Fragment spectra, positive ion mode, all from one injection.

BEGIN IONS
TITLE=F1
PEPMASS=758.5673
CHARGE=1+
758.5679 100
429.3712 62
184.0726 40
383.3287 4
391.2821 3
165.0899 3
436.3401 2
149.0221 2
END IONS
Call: Fragments are those of a phosphatidylcholine. Mass fits PC 34:2, C42H80NO8P, as [M+H]+. Observed at 11.4 min.
Assigned peaks: 165.0899 C10H13O2+ | 184.0726 C5H15NO4P+ | 383.3287 C27H43O+ | 391.2821 C24H39O4+ | 429.3712 C29H49O2+ | 758.5679 C42H81NO8P+ (precursor)

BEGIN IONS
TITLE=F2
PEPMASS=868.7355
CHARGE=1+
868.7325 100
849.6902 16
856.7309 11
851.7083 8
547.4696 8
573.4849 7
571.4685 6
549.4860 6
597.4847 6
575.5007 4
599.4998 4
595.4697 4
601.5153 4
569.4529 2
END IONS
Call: Level 3: TG 52:6 | C55H94O6 | [M+NH4]+. Observed at 10.0 min.
Assigned peaks: 547.4696 C35H63O4+ | 549.4860 C35H65O4+ | 569.4529 C37H61O4+ | 571.4685 C37H63O4+ | 573.4849 C37H65O4+ | 575.5007 C37H67O4+ | 595.4697 C39H63O4+ | 597.4847 C39H65O4+ | 599.4998 C39H67O4+ | 601.5153 C39H69O4+ | 851.7083 C55H95O6+ | 868.7325 C55H98NO6+ (precursor)

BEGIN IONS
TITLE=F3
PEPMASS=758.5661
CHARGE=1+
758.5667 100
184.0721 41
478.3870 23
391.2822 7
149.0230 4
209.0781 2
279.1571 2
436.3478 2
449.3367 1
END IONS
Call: [M+H]+ of PC 34:2, C42H80NO8P (rule-based lipid annotation). Sum composition; the individual chains are not resolved. Observed at 9.8 min.
Assigned peaks: 149.0230 C8H5O3+ | 184.0721 C5H15NO4P+ | 279.1571 C16H23O4+ | 391.2822 C24H39O4+ | 478.3870 C29H52NO4+ | 758.5667 C42H81NO8P+ (precursor)

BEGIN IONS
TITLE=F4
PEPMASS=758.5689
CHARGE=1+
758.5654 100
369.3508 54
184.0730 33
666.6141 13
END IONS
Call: [M+H]+ of PC 34:2, C42H80NO8P (rule-based lipid annotation). Observed at 11.2 min.
Assigned peaks: 184.0730 C5H15NO4P+ | 369.3508 C27H45+ | 758.5654 C42H81NO8P+ (precursor)

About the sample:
Organism: Homo sapiens
Study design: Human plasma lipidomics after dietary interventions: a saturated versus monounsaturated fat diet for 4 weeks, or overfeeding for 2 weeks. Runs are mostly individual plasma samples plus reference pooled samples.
Material: plasma
Study: Metabolomics Workbench ST000668 - GNPS - Diet manipulation on the lipidome
Accession: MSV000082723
